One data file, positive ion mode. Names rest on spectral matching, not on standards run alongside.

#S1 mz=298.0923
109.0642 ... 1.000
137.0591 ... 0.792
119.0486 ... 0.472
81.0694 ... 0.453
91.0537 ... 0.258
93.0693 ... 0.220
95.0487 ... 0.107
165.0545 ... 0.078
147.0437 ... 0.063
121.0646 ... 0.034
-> Composition C13H16NO7+; not identified further. Class: Carboxylic acids and derivatives. tR 5.8 min.
Peak assignments: 81.0694 C6H9+ | 91.0537 C7H7+ | 93.0693 C7H9+ | 95.0487 C6H7O+ | 109.0642 C7H9O+ | 119.0486 C8H7O+ | 137.0591 C8H9O2+ | 147.0437 C9H7O2+ | 165.0545 C9H9O3+

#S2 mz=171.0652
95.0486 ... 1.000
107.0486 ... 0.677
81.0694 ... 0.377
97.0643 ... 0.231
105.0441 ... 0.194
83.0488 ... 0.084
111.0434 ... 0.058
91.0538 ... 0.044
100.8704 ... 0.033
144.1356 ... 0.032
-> Likely formula C8H10O4 ([M+H]+, ion C8H11O4+). tR 6.3 min.
Chance of each structure for C8H10O4 [M+H]+: 1,6-dihydroxy-5-methylcyclohexa-2,4-dienecarboxylic acid, CC1=CC=CC(O)(C(=O)O)C1O 0.07 | 5,6-dihydroxy-3a,4,5,6-tetrahydro-3H-2-benzofuran-1-one, O=C1OCC2CC(O)C(O)C=C12 0.04 | 5-hydroxy-4,10-dioxatricyclo[5.2.1.02,6]decan-3-one, O=C1OC(O)C2C3CCC(O3)C12 0.03 | other 0.86
Peak assignments: 81.0694 C6H9+ (loss of C2H2O4) | 83.0488 C5H7O+ (loss of C3H4O3) | 91.0538 C7H7+ (loss of CH4O4) | 95.0486 C6H7O+ (loss of C2H4O3) | 97.0643 C6H9O+ (loss of C2H2O3) | 107.0486 C7H7O+ (loss of CH2O2 + H2O) | 111.0434 C6H7O2+ (loss of C2H4O2)

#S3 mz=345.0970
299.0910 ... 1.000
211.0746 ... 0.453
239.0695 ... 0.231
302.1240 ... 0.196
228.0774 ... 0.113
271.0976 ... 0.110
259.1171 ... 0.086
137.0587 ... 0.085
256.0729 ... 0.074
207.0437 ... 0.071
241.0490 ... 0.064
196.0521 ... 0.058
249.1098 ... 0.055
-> Likely formula C18H16O7 ([M+H]+, ion C18H17O7+). Class: 2-arylbenzofuran flavonoids. tR 5.5 min.
Chance of each structure for C18H16O7 [M+H]+: COc1cc(-c2oc3cc(OC)c(O)cc3c2CC(=O)O)ccc1O (in silico) 0.16 | COc1cc(C=O)cc(-c2cc(C=CC(=O)O)cc(OC)c2O)c1O 0.07 | other 0.77
Peak assignments: 137.0587 C8H9O2+ | 211.0746 C14H11O2+ | 228.0774 C14H12O3+• | 239.0695 C15H11O3+ | 241.0490 C14H9O4+ | 299.0910 C17H15O5+ (loss of CH2O2)

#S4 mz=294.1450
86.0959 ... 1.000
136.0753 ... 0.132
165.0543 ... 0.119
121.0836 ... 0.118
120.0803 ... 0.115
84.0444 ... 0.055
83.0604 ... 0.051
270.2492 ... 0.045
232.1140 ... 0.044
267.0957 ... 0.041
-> Composition C14H20N3O4+; not identified further. Class: Carboxylic acids and derivatives. tR 5.5 min.
Peak assignments: 83.0604 C4H7N2+ | 84.0444 C4H6NO+ | 86.0959 C5H12N+ | 120.0803 C8H10N+ | 136.0753 C8H10NO+ | 165.0543 C9H9O3+

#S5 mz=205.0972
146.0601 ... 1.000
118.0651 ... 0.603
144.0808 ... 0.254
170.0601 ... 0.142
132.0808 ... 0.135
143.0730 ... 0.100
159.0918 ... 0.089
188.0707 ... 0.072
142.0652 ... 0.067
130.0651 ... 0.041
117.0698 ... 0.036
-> Putatively Tryptophan (C11H12N2O2, [M+H]+): NC(Cc1c[nH]c2ccccc12)C(=O)O Regioisomers cannot be ruled out by MS2. (Organoheterocyclic compounds / Indoles and derivatives). tR 5.7 min.
Peak assignments: 117.0698 C9H9+ (loss of C2H4N2O2) | 118.0651 C8H8N+ from *c1c[nH]c2ccccc12 | 130.0651 C9H8N+ indolylmethyl (quinolinium) | 132.0808 C9H10N+ from *Cc1c[nH]c2ccccc12 | 142.0652 C10H8N+ (loss of CH5NO2) | 143.0730 C10H9N+• | 144.0808 C10H10N+ (loss of CH3NO2) | 146.0601 C9H8NO+ (loss of C2H5NO) | 159.0918 C10H11N2+ tryptophan immonium | 170.0601 C11H8NO+ (loss of H2O + NH3) | 188.0707 C11H10NO2+ (loss of NH3)

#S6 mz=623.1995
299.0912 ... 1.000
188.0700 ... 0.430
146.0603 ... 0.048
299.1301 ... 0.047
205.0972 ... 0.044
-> Not annotated. tR 5.5 min.

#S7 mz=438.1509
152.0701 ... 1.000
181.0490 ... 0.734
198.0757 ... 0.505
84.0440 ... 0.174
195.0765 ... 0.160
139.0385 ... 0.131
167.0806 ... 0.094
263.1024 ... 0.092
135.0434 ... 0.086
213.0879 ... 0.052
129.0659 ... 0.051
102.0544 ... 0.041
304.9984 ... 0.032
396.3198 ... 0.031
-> Composition C19H24N3O9+; not identified further. Class: Polypeptides. tR 5.0 min.
Peak assignments: 84.0440 C4H6NO+ | 102.0544 C4H8NO2+ | 129.0659 C5H9N2O2+ | 135.0434 C8H7O2+ | 139.0385 C7H7O3+ | 152.0701 C8H10NO2+ | 167.0806 C8H11N2O2+ | 181.0490 C9H9O4+ | 195.0765 C9H11N2O3+ | 198.0757 C9H12NO4+ | 263.1024 C13H15N2O4+

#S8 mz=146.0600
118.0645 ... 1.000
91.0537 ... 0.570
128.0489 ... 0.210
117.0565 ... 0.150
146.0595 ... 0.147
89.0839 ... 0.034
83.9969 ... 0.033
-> Composition C9H8NO+; not identified further. Possibly formed in the source. tR 5.5 min.
Peak assignments: 91.0537 C7H7+ (loss of C2HNO) | 117.0565 C8H7N+• | 118.0645 C8H8N+ (loss of CO) | 128.0489 C9H6N+ (loss of H2O) | 146.0595 precursor

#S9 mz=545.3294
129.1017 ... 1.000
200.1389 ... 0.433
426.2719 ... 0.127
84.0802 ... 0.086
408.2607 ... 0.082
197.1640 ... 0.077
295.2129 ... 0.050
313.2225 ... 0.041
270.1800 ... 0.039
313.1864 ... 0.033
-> Likely formula C24H44N6O8 ([M+H]+, ion C24H45N6O8+). Class: Carboxylic acids and derivatives. tR 6.2 min.
Peak assignments: 84.0802 C5H10N+ | 129.1017 C6H13N2O+ | 197.1640 C11H21N2O+ | 200.1389 C9H18N3O2+ | 313.2225 C15H29N4O3+

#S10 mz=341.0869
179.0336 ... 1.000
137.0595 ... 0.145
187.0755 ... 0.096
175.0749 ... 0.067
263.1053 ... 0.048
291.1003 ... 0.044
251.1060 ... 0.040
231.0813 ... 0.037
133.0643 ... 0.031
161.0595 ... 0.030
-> Likely formula C15H16O9 ([M+H]+, ion C15H17O9+). tR 6.9 min.
Chance of each structure for C15H16O9 [M+H]+: Esculin, O=c1ccc2cc(OC3OC(CO)C(O)C(O)C3O)c(O)cc2o1 0.30 | Daphnin, O=c1ccc2ccc(OC3OC(CO)C(O)C(O)C3O)c(O)c2o1 0.05 | Cichoriin, O=c1ccc2cc(O)c(OC3OC(CO)C(O)C(O)C3O)cc2o1 0.03 | other 0.62
Peak assignments: 137.0595 C8H9O2+ | 175.0749 C11H11O2+ | 179.0336 C9H7O4+ | 187.0755 C12H11O2+

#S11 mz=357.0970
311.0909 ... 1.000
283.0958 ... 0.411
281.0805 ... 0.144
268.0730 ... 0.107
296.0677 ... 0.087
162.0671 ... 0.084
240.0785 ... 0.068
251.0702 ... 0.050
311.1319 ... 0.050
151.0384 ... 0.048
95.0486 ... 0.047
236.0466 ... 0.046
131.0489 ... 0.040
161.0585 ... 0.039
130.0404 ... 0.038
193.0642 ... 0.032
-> Composition C19H17O7+; not identified further. tR 5.5 min.
Peak assignments: 95.0486 C6H7O+ | 131.0489 C9H7O+ | 151.0384 C8H7O3+ | 251.0702 C16H11O3+ | 281.0805 C17H13O4+ (loss of C2H4O3) | 283.0958 C17H15O4+ (loss of C2H2O3) | 311.0909 C18H15O5+ (loss of CH2O2)

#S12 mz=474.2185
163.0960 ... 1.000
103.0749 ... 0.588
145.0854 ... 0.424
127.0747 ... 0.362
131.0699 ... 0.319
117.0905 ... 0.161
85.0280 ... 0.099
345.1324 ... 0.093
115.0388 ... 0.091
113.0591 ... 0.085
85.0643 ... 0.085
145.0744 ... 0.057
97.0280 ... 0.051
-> Likely formula C18H32O13 ([M+NH4]+, ion C18H36NO13+). tR 5.2 min.
Peak assignments: 85.0280 C4H5O2+ | 85.0643 C5H9O+ | 97.0280 C5H5O2+ | 103.0749 C5H11O2+ | 113.0591 C6H9O2+ | 115.0388 C5H7O3+ | 117.0905 C6H13O2+ | 127.0747 C7H11O2+ | 131.0699 C6H11O3+ | 145.0854 C7H13O3+ | 163.0960 C7H15O4+

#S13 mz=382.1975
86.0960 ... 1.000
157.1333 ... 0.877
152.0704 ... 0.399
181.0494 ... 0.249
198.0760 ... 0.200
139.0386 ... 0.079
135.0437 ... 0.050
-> Likely formula C18H27N3O6 ([M+H]+, ion C18H28N3O6+). tR 6.4 min.
Peak assignments: 86.0960 C5H12N+ | 135.0437 C8H7O2+ | 139.0386 C7H7O3+ | 152.0704 C8H10NO2+ | 157.1333 C8H17N2O+ | 181.0494 C9H9O4+ | 198.0760 C9H12NO4+

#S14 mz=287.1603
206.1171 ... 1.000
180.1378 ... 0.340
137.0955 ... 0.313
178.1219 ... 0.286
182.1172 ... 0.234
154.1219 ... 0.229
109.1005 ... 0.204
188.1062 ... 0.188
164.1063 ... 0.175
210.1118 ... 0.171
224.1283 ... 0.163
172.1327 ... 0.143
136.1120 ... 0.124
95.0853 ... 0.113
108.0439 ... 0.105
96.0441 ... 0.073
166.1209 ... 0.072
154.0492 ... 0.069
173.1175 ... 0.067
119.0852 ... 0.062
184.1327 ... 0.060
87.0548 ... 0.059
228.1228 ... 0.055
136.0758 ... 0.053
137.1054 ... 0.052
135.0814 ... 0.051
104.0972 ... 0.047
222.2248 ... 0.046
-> Likely formula C13H22N2O5 ([M+H]+, ion C13H23N2O5+). Class: Carboxylic acids and derivatives. tR 6.0 min.
Peak assignments: 87.0548 C3H7N2O+ | 95.0853 C7H11+ | 96.0441 C5H6NO+ | 108.0439 C6H6NO+ | 109.1005 C8H13+ | 119.0852 C9H11+ | 136.0758 C8H10NO+ | 136.1120 C9H14N+ | 137.0955 C9H13O+ | 154.0492 C7H8NO3+ | 154.1219 C9H16NO+ | 164.1063 C10H14NO+ | 172.1327 C9H18NO2+ | 173.1175 C9H17O3+ | 178.1219 C11H16NO+ | 180.1378 C11H18NO+ | 182.1172 C10H16NO2+ | 184.1327 C10H18NO2+ | 188.1062 C12H14NO+ (loss of CH9NO4) | 206.1171 C12H16NO2+ (loss of CH7NO3) | 210.1118 C11H16NO3+ (loss of C2H7NO2) | 228.1228 C11H18NO4+ (loss of C2H5NO)

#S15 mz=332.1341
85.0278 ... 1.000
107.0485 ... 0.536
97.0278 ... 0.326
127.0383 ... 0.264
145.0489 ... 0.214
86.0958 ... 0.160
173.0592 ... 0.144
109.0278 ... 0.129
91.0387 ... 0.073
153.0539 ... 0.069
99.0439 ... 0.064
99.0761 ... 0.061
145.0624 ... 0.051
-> Composition C14H22NO8+; not identified further. Class: Organooxygen compounds. tR 4.6 min.
Peak assignments: 85.0278 C4H5O2+ | 91.0387 C3H7O3+ | 97.0278 C5H5O2+ | 99.0439 C5H7O2+ | 107.0485 C7H7O+ | 109.0278 C6H5O2+ | 127.0383 C6H7O3+ | 145.0489 C6H9O4+ | 153.0539 C8H9O3+ | 173.0592 C11H9O2+

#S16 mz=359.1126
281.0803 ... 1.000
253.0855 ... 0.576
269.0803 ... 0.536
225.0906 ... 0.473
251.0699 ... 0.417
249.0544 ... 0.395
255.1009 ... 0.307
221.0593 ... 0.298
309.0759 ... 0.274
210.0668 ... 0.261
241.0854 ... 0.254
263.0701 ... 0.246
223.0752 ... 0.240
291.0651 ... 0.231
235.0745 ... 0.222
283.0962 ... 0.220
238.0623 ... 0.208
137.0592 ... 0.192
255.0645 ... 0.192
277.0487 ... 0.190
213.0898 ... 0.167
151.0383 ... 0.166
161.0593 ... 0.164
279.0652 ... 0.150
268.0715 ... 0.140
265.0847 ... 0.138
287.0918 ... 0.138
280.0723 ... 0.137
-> Likely formula C19H18O7 ([M+H]+, ion C19H19O7+). tR 6.7 min.
Peak assignments: 137.0592 C8H9O2+ | 151.0383 C8H7O3+ | 161.0593 C10H9O2+ | 210.0668 C14H10O2+• | 213.0898 C14H13O2+ | 221.0593 C15H9O2+ | 223.0752 C15H11O2+ | 225.0906 C15H13O2+ | 235.0745 C16H11O2+ | 238.0623 C15H10O3+• | 241.0854 C15H13O3+ | 249.0544 C16H9O3+ | 251.0699 C16H11O3+ | 253.0855 C16H13O3+ | 255.0645 C15H11O4+ | 255.1009 C16H15O3+ | 263.0701 C17H11O3+ (loss of C2H8O4) | 265.0847 C17H13O3+ (loss of C2H6O4) | 268.0715 C16H12O4+• | 269.0803 C16H13O4+ (loss of C3H6O3) | 277.0487 C17H9O4+ (loss of C2H10O3) | 280.0723 C17H12O4+• | 281.0803 C17H13O4+ (loss of C2H6O3) | 283.0962 C17H15O4+ (loss of C2H4O3)

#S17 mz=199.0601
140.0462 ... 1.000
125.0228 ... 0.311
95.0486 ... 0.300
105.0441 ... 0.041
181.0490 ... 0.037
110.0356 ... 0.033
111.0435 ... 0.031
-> Level 2: Syringic acid | C9H10O5 | [M+H]+ | Oc1c(OC)cc(C(=O)O)cc1OC. Belongs to Benzenoids > Benzene and substituted derivatives. tR 4.7 min.
Peak assignments: 95.0486 C6H7O+ | 111.0435 C6H7O2+ (loss of C3H4O3) | 125.0228 C6H5O3+ (loss of C3H6O2) | 140.0462 C7H8O3+• | 181.0490 C9H9O4+ (loss of H2O)

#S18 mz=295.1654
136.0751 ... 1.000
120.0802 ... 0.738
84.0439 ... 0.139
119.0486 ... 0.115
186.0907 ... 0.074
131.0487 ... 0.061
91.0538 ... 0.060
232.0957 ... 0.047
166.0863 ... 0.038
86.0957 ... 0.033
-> C15H22N2O4, [M+H]+: H-Tyr-Leu-OH or an isomer (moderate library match). CC(C)CC(NC(=O)C(N)Cc1ccc(O)cc1)C(=O)O. Compound class: Carboxylic acids and derivatives. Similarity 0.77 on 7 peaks. tR 6.8 min.
Peak assignments: 84.0439 C4H6NO+ | 86.0957 C5H12N+ | 91.0538 C7H7+ | 119.0486 C8H7O+ | 120.0802 C8H10N+ | 136.0751 C8H10NO+ | 166.0863 C9H12NO2+

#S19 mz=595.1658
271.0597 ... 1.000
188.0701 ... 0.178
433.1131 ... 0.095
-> Composition C27H31O15+; not identified further. Class: Flavonoids. tR 5.6 min.
Peak assignments: 271.0597 C15H11O5+

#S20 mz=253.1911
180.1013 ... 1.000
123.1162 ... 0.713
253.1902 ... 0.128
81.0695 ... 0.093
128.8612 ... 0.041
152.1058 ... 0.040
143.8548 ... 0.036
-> Likely formula C14H24N2O2 ([M+H]+, ion C14H25N2O2+). tR 5.9 min.
Chance of each structure for C14H24N2O2 [M+H]+: CC1CC(=O)N(C2CC(C)(C)NC(C)(C)C2)C1=O 0.34 | 1-(2,2,6,6-tetramethylpiperidin-4-yl)piperidine-2,6-dione, CC1(C)CC(N2C(=O)CCCC2=O)CC(C)(C)N1 0.15 | other 0.51
Peak assignments: 81.0695 C6H9+ | 123.1162 C9H15+ | 180.1013 C10H14NO2+ (loss of C4H11N) | 253.1902 precursor

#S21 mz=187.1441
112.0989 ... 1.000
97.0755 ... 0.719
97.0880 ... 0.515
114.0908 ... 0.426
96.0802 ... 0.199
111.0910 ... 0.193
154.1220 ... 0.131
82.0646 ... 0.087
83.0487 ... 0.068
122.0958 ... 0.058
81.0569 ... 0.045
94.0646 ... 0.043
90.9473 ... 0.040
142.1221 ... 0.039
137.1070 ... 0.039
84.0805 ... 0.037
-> Likely formula C9H18N2O2 ([M+H]+, ion C9H19N2O2+). tR 4.5 min.
Peak assignments: 82.0646 C5H8N+ | 83.0487 C5H7O+ | 94.0646 C6H8N+ (loss of C3H11NO2) | 96.0802 C6H10N+ (loss of C3H9NO2) | 97.0755 C5H9N2+ (loss of C4H10O2) | 111.0910 C6H11N2+ (loss of C3H8O2) | 114.0908 C6H12NO+ (loss of C3H7NO) | 122.0958 C8H12N+ (loss of CH7NO2)

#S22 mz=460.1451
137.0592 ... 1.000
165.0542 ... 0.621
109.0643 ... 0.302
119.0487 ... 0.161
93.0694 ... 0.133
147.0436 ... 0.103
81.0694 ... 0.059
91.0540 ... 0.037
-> Level 4: C19H22O12 | [M+NH4]+. tR 5.8 min.
Peak assignments: 81.0694 C6H9+ | 93.0694 C7H9+ | 109.0643 C7H9O+ | 119.0487 C8H7O+ | 137.0592 C8H9O2+ | 147.0436 C9H7O2+ | 165.0542 C9H9O3+

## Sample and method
Sample origin: Sorghum bicolor
Mass spectrometer: Orbitrap Fusion
Preparation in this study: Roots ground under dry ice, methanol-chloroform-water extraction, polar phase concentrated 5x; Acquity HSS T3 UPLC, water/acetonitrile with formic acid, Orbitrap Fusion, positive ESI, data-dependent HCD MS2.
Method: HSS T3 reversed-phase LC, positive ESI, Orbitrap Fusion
Material: root
Strain: accession PI29
Data set: Sorghum Root Metabolomics
Accession: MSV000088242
